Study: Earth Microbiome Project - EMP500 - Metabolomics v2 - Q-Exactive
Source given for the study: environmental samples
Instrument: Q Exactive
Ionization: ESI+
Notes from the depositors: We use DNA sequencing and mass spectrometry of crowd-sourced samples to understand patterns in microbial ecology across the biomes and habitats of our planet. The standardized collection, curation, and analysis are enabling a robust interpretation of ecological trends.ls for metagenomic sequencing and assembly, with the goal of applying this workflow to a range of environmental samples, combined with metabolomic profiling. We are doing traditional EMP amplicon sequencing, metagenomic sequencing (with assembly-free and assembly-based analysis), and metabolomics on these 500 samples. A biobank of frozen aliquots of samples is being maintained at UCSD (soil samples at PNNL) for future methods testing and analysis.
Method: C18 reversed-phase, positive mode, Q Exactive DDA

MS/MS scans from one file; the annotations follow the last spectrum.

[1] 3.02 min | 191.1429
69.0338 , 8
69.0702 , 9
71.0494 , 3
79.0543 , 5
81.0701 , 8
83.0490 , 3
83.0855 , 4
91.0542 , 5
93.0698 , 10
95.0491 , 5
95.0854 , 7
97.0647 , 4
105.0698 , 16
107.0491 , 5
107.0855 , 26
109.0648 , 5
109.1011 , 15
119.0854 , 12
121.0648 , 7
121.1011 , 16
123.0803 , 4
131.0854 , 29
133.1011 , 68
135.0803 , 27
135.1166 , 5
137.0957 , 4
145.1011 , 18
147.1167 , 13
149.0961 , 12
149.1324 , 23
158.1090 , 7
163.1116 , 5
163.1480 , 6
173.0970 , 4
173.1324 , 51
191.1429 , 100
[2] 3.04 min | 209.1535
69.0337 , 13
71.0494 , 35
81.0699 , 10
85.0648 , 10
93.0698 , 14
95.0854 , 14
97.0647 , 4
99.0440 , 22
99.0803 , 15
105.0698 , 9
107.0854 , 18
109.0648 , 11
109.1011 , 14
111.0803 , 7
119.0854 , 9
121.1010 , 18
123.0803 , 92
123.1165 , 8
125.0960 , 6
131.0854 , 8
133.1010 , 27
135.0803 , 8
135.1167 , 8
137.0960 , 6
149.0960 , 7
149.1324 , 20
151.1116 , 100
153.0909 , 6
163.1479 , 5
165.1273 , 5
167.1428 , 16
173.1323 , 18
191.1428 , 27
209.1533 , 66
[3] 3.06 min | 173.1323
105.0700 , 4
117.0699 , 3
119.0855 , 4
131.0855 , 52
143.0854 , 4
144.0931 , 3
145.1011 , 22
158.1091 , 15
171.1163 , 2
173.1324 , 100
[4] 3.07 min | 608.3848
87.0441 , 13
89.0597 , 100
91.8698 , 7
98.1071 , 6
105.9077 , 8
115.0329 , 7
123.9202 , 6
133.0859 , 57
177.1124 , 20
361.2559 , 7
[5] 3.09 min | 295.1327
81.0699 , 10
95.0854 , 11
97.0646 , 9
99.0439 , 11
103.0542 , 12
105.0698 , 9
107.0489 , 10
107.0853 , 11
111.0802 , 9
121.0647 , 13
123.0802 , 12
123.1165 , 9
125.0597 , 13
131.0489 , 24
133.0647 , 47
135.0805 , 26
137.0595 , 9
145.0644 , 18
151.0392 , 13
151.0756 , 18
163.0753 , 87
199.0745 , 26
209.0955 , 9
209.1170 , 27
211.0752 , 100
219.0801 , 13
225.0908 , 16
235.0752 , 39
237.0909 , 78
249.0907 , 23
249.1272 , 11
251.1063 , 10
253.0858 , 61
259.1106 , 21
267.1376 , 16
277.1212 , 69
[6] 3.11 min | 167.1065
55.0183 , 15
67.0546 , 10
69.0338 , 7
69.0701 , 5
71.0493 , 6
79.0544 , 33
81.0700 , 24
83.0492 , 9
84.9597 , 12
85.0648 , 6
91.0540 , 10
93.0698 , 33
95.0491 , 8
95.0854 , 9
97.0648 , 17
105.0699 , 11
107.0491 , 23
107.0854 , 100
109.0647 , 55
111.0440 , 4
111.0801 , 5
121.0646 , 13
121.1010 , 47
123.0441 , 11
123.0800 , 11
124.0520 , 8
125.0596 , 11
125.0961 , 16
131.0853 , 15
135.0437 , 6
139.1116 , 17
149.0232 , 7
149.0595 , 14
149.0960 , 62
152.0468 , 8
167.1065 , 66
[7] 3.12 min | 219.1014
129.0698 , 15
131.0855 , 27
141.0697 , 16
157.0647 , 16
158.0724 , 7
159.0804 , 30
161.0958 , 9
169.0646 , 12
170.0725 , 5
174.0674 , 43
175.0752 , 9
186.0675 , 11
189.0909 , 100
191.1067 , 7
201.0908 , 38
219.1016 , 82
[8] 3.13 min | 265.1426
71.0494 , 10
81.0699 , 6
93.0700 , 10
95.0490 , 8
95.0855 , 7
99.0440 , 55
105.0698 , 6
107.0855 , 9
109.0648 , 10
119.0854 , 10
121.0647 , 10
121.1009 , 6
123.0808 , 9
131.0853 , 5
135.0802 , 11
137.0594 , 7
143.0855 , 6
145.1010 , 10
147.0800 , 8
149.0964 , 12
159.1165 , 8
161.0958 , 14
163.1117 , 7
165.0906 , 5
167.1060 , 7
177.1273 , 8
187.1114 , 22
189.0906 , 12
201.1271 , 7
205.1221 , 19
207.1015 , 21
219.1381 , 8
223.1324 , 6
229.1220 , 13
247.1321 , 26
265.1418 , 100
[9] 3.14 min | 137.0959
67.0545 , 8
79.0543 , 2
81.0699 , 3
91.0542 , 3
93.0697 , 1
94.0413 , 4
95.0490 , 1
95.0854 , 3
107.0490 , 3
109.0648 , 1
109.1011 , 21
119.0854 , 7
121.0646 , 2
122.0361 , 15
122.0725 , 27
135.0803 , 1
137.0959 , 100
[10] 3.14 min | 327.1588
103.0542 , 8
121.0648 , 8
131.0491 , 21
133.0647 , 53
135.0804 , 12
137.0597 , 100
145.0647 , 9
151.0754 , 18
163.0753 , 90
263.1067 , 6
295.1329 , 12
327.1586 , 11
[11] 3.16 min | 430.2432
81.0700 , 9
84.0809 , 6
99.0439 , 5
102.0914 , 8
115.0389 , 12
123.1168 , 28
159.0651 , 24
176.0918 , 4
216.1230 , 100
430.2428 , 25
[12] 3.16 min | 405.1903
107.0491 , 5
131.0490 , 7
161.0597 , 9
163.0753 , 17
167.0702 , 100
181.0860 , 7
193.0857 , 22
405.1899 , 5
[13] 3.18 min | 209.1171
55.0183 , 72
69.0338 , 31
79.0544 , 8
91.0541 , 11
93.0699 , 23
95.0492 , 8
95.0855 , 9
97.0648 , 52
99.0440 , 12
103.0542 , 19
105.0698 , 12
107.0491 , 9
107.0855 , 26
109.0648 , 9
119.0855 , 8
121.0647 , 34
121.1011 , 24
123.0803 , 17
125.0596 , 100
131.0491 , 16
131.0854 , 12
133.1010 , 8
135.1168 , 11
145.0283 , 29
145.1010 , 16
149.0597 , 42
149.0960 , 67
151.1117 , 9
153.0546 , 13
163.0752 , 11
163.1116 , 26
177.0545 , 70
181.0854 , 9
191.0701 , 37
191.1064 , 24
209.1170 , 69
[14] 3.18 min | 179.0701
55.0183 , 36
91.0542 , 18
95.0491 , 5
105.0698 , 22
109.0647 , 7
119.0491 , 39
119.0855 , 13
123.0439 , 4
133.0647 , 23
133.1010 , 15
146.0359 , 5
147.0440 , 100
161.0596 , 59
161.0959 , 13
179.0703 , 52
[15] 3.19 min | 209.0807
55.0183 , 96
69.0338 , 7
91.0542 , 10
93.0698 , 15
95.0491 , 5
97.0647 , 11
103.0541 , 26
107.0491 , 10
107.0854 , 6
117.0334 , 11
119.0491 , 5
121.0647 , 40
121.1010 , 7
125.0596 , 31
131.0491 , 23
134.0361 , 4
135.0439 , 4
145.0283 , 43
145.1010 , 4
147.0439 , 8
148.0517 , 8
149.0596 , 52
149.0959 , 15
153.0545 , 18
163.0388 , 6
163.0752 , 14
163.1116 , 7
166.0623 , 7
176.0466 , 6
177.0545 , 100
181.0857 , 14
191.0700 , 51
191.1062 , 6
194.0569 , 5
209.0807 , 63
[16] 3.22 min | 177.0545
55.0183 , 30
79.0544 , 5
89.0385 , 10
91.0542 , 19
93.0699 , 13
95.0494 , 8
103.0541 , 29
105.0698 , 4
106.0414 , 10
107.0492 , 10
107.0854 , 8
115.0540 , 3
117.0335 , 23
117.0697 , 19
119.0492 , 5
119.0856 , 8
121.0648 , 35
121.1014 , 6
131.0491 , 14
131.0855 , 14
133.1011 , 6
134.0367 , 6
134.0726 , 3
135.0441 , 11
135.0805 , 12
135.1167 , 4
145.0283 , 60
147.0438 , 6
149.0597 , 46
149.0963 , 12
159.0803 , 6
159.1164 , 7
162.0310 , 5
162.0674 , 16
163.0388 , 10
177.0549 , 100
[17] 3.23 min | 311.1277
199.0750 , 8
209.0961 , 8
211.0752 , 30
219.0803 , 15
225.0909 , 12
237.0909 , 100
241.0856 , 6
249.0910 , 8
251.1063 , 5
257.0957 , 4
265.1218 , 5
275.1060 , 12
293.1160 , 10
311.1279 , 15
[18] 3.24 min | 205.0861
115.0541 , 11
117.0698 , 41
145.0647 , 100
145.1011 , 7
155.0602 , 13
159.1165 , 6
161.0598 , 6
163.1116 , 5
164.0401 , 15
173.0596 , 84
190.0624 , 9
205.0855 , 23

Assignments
1 (191.1429): Ion formula C13H19O+; adduct and structure open. Possibly an in-source product of 2.
Peak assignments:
69.0338 = C4H5O+
69.0702 = C5H9+
71.0494 = C4H7O+
79.0543 = C6H7+
81.0701 = C6H9+
83.0490 = C5H7O+
83.0855 = C6H11+
91.0542 = C7H7+
93.0698 = C7H9+
95.0491 = C6H7O+
95.0854 = C7H11+
97.0647 = C6H9O+
105.0698 = C8H9+
107.0491 = C7H7O+
107.0855 = C8H11+
109.0648 = C7H9O+
109.1011 = C8H13+
119.0854 = C9H11+
121.0648 = C8H9O+
121.1011 = C9H13+
123.0803 = C8H11O+
131.0854 = C10H11+
133.1011 = C10H13+
135.0803 = C9H11O+
135.1166 = C10H15+
137.0957 = C9H13O+
145.1011 = C11H13+
147.1167 = C11H15+
149.0961 = C10H13O+
149.1324 = C11H17+
158.1090 = C12H14+•
163.1116 = C11H15O+
163.1480 = C12H19+
173.1324 = C13H17+
191.1429 = C13H19O+ precursor
2 (209.1535): Likely formula C13H20O2 ([M+H]+, ion C13H21O2+).
Peak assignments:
69.0337 = C4H5O+
71.0494 = C4H7O+
81.0699 = C6H9+
85.0648 = C5H9O+
93.0698 = C7H9+
95.0854 = C7H11+
97.0647 = C6H9O+
99.0440 = C5H7O2+
99.0803 = C6H11O+
105.0698 = C8H9+
107.0854 = C8H11+
109.0648 = C7H9O+
109.1011 = C8H13+
111.0803 = C7H11O+
119.0854 = C9H11+
121.1010 = C9H13+
123.0803 = C8H11O+
123.1165 = C9H15+
125.0960 = C8H13O+
131.0854 = C10H11+
133.1010 = C10H13+
135.0803 = C9H11O+
135.1167 = C10H15+
137.0960 = C9H13O+
149.0960 = C10H13O+
149.1324 = C11H17+
151.1116 = C10H15O+
153.0909 = C9H13O2+
163.1479 = C12H19+
165.1273 = C11H17O+
167.1428 = C11H19O+
173.1323 = C13H17+
191.1428 = C13H19O+
209.1533 = C13H21O2+ precursor
Candidates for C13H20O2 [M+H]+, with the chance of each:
CC(=O)C=CC12OC1(C)CCCC2(C)C, p=0.19
3,5,5-trimethyl-4-(3-oxobutyl)cyclohex-2-en-1-one, CC(=O)CCC1C(C)=CC(=O)CC1(C)C, p=0.09
none of these, p=0.72
3 (173.1323): Ion formula C13H17+; adduct and structure open. (p = 1.00).
Peak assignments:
105.0700 = C8H9+
117.0699 = C9H9+
119.0855 = C9H11+
131.0855 = C10H11+
143.0854 = C11H11+
145.1011 = C11H13+
158.1091 = C12H14+•
173.1324 = C13H17+ precursor
4 (608.3848): HO-PEG13-OH, OCCOCCOCCOCCOCCOCCOCCOCCOCCOCCOCCOCCOCCO; C26H54O14, [M+NH4]+. No standard was run. Class: Organooxygen compounds.
Peak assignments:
87.0441 = C4H7O2+
89.0597 = C4H9O2+ (*CCOCCO)
133.0859 = C6H13O3+ (*CCOCCOCCO)
177.1124 = C8H17O4+ (*CCOCCOCCOCCO)
Candidates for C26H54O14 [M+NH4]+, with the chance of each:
HO-PEG13-OH, OCCOCCOCCOCCOCCOCCOCCOCCOCCOCCOCCOCCOCCO, p=0.95
none of these, p=0.05
5 (295.1327): Best ion formula, uncertain: C19H19O3+. (p = 0.55).
Peak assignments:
81.0699 = C6H9+
95.0854 = C7H11+
97.0646 = C6H9O+
99.0439 = C5H7O2+
103.0542 = C8H7+
105.0698 = C8H9+
107.0489 = C7H7O+
107.0853 = C8H11+
111.0802 = C7H11O+
121.0647 = C8H9O+
123.0802 = C8H11O+
125.0597 = C7H9O2+
131.0489 = C9H7O+
133.0647 = C9H9O+
135.0805 = C9H11O+
137.0595 = C8H9O2+
145.0644 = C10H9O+
151.0392 = C8H7O3+
151.0756 = C9H11O2+
163.0753 = C10H11O2+
199.0745 = C13H11O2+
209.0955 = C15H13O+
211.0752 = C14H11O2+
219.0801 = C16H11O+
225.0908 = C15H13O2+
235.0752 = C16H11O2+
237.0909 = C16H13O2+
249.0907 = C17H13O2+
249.1272 = C18H17O+
251.1063 = C17H15O2+
253.0858 = C16H13O3+
267.1376 = C18H19O2+
277.1212 = C19H17O2+
6 (167.1065): Ion formula C10H15O2+; adduct and structure open. (p = 1.00).
Peak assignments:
55.0183 = C3H3O+
67.0546 = C5H7+
69.0338 = C4H5O+
69.0701 = C5H9+
71.0493 = C4H7O+
79.0544 = C6H7+
81.0700 = C6H9+
83.0492 = C5H7O+
85.0648 = C5H9O+
91.0540 = C7H7+
93.0698 = C7H9+
95.0491 = C6H7O+
95.0854 = C7H11+
97.0648 = C6H9O+
105.0699 = C8H9+
107.0491 = C7H7O+
107.0854 = C8H11+
109.0647 = C7H9O+
111.0440 = C6H7O2+
111.0801 = C7H11O+
121.0646 = C8H9O+
121.1010 = C9H13+
123.0441 = C7H7O2+
123.0800 = C8H11O+
125.0596 = C7H9O2+
125.0961 = C8H13O+
131.0853 = C10H11+
139.1116 = C9H15O+
149.0960 = C10H13O+
167.1065 = C10H15O2+ precursor
7 (219.1014): Ion formula C13H15O3+; adduct and structure open. (p = 1.00).
Peak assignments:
129.0698 = C10H9+
131.0855 = C10H11+
141.0697 = C11H9+
157.0647 = C11H9O+
159.0804 = C11H11O+
161.0958 = C11H13O+
169.0646 = C12H9O+
174.0674 = C11H10O2+•
175.0752 = C11H11O2+
186.0675 = C12H10O2+•
189.0909 = C12H13O2+
191.1067 = C12H15O2+
201.0908 = C13H13O2+
219.1016 = C13H15O3+ precursor
8 (265.1426): Ion formula C15H21O4+; adduct and structure open.
Peak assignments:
71.0494 = C4H7O+
81.0699 = C6H9+
93.0700 = C7H9+
95.0490 = C6H7O+
95.0855 = C7H11+
99.0440 = C5H7O2+
105.0698 = C8H9+
107.0855 = C8H11+
109.0648 = C7H9O+
119.0854 = C9H11+
121.0647 = C8H9O+
121.1009 = C9H13+
123.0808 = C8H11O+
131.0853 = C10H11+
135.0802 = C9H11O+
137.0594 = C8H9O2+
143.0855 = C11H11+
145.1010 = C11H13+
147.0800 = C10H11O+
149.0964 = C10H13O+
159.1165 = C12H15+
161.0958 = C11H13O+
163.1117 = C11H15O+
165.0906 = C10H13O2+
167.1060 = C10H15O2+
177.1273 = C12H17O+
187.1114 = C13H15O+
189.0906 = C12H13O2+
201.1271 = C14H17O+
205.1221 = C13H17O2+
207.1015 = C12H15O3+
219.1381 = C14H19O2+
223.1324 = C13H19O3+
229.1220 = C15H17O2+
247.1321 = C15H19O3+
265.1418 = C15H21O4+ precursor
9 (137.0959): Likely formula C9H12O ([M+H]+, ion C9H13O+).
Peak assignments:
67.0545 = C5H7+
79.0543 = C6H7+
81.0699 = C6H9+
91.0542 = C7H7+
93.0697 = C7H9+
94.0413 = C6H6O+•
95.0490 = C6H7O+
95.0854 = C7H11+
107.0490 = C7H7O+
109.0648 = C7H9O+
109.1011 = C8H13+
119.0854 = C9H11+
121.0646 = C8H9O+
122.0725 = C8H10O+•
137.0959 = C9H13O+ precursor
Candidates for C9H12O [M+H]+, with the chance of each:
Mesitol, Cc1cc(C)c(O)c(C)c1, p=0.40
2,4,4-trimethylcyclohexa-2,5-dien-1-one, CC1=CC(C)(C)C=CC1=O, p=0.20
2,3,6-Trimethylphenol, Cc1ccc(C)c(O)c1C, p=0.06
3,4,5-trimethylphenol, Cc1cc(O)cc(C)c1C, p=0.05
2,3,5-trimethylphenol, Cc1cc(C)c(C)c(O)c1, p=0.04
none of these, p=0.25
10 (327.1588): Ion formula C20H23O4+; adduct and structure open. (p = 1.00).
Peak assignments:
103.0542 = C8H7+
121.0648 = C8H9O+
131.0491 = C9H7O+
133.0647 = C9H9O+
135.0804 = C9H11O+
137.0597 = C8H9O2+
145.0647 = C10H9O+
151.0754 = C9H11O2+
163.0753 = C10H11O2+
263.1067 = C18H15O2+
295.1329 = C19H19O3+
327.1586 = C20H23O4+ precursor
Candidates, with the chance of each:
Secoisolariciresinol, COc1cc(CC(CO)C(CO)Cc2ccc(O)c(OC)c2)ccc1O as [M+H-2H2O]+, p=0.30
COc1ccc2c(c1)CC(C1COc3ccc(OC)cc3C1)CO2 as [M+H]+, p=0.03
none of these, p=0.67
11 (430.2432): Ion formula C21H36NO8+; adduct and structure open. Class: Carboxylic acids and derivatives. (p = 0.99).
Peak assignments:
81.0700 = C6H9+
84.0809 = C5H10N+
99.0439 = C5H7O2+
102.0914 = C5H12NO+
115.0389 = C5H7O3+
123.1168 = C9H15+
159.0651 = C7H11O4+
176.0918 = C7H14NO4+
216.1230 = C10H18NO4+
430.2428 = C21H36NO8+ precursor
12 (405.1903): Ion formula C22H29O7+; adduct and structure open. (p = 1.00).
Peak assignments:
107.0491 = C7H7O+
131.0490 = C9H7O+
161.0597 = C10H9O2+
163.0753 = C10H11O2+
167.0702 = C9H11O3+
181.0860 = C10H13O3+
193.0857 = C11H13O3+
405.1899 = C22H29O7+ precursor
13 (209.1171): Ion formula C12H17O3+; adduct and structure open. (p = 0.99).
Peak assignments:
55.0183 = C3H3O+
69.0338 = C4H5O+
79.0544 = C6H7+
91.0541 = C7H7+
93.0699 = C7H9+
95.0492 = C6H7O+
95.0855 = C7H11+
97.0648 = C6H9O+
99.0440 = C5H7O2+
103.0542 = C8H7+
105.0698 = C8H9+
107.0491 = C7H7O+
107.0855 = C8H11+
109.0648 = C7H9O+
119.0855 = C9H11+
121.0647 = C8H9O+
121.1011 = C9H13+
123.0803 = C8H11O+
125.0596 = C7H9O2+
131.0491 = C9H7O+
131.0854 = C10H11+
133.1010 = C10H13+
135.1168 = C10H15+
145.1010 = C11H13+
149.0597 = C9H9O2+
149.0960 = C10H13O+
151.1117 = C10H15O+
153.0546 = C8H9O3+
163.0752 = C10H11O2+
163.1116 = C11H15O+
181.0854 = C10H13O3+
191.1064 = C12H15O2+
209.1170 = C12H17O3+ precursor
14 (179.0701): C10H10O3, seen as [M+H]+. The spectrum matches Coniferyl aldehyde, COc1cc(C=CC=O)ccc1O (MSI level 2). Class: Benzenoids / Phenols.
Peak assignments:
55.0183 = C3H3O+
91.0542 = C7H7+ benzyl/tropylium
95.0491 = C6H7O+
105.0698 = C8H9+
109.0647 = C7H9O+
119.0491 = C8H7O+
123.0439 = C7H7O2+ (*c1ccc(O)c(OC)c1)
133.0647 = C9H9O+
147.0440 = C9H7O2+ coumaroyl acylium
161.0596 = C10H9O2+
179.0703 = C10H11O3+ precursor
15 (209.0807): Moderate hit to Sinapaldehyde, COc1cc(C=CC=O)cc(OC)c1O; C11H12O4 as [M+H]+. The formula is firmer than the structure.
Peak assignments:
55.0183 = C3H3O+
91.0542 = C7H7+
93.0698 = C7H9+
103.0541 = C8H7+
107.0491 = C7H7O+
117.0334 = C8H5O+
119.0491 = C8H7O+
121.0647 = C8H9O+
131.0491 = C9H7O+
145.0283 = C9H5O2+
147.0439 = C9H7O2+
149.0596 = C9H9O2+
153.0545 = C8H9O3+
177.0545 = C10H9O3+
191.0700 = C11H11O3+
209.0807 = C11H13O4+ precursor
16 (177.0545): Ion formula C10H9O3+; adduct and structure open. Possibly formed in the source. (p = 1.00).
Peak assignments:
55.0183 = C3H3O+
79.0544 = C6H7+
89.0385 = C7H5+
91.0542 = C7H7+
93.0699 = C7H9+
95.0494 = C6H7O+
103.0541 = C8H7+
105.0698 = C8H9+
106.0414 = C7H6O+•
107.0492 = C7H7O+
115.0540 = C9H7+
117.0335 = C8H5O+
119.0492 = C8H7O+
121.0648 = C8H9O+
131.0491 = C9H7O+
134.0367 = C8H6O2+•
135.0441 = C8H7O2+
145.0283 = C9H5O2+
147.0438 = C9H7O2+
149.0597 = C9H9O2+
163.0388 = C9H7O3+
177.0549 = C10H9O3+ precursor
17 (311.1277): Ion formula C19H19O4+; adduct and structure open.
Peak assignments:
199.0750 = C13H11O2+
209.0961 = C15H13O+
211.0752 = C14H11O2+
219.0803 = C16H11O+
225.0909 = C15H13O2+
237.0909 = C16H13O2+
241.0856 = C15H13O3+
249.0910 = C17H13O2+
251.1063 = C17H15O2+
257.0957 = C19H13O+
265.1218 = C18H17O2+
275.1060 = C19H15O2+
311.1279 = C19H19O4+ precursor
18 (205.0861): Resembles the [M+H-H2O]+ spectrum of Sinapyl alcohol (COc1cc(C=CCO)cc(OC)c1O, m/z 193.0859); the precursor differs by +C. (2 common, 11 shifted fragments) Ion formula C12H13O3+. Treat the relationship as a lead only.
Peak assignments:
115.0541 = C9H7+
117.0698 = C9H9+
145.0647 = C10H9O+
161.0598 = C10H9O2+
173.0596 = C11H9O2+
205.0855 = C12H13O3+ precursor
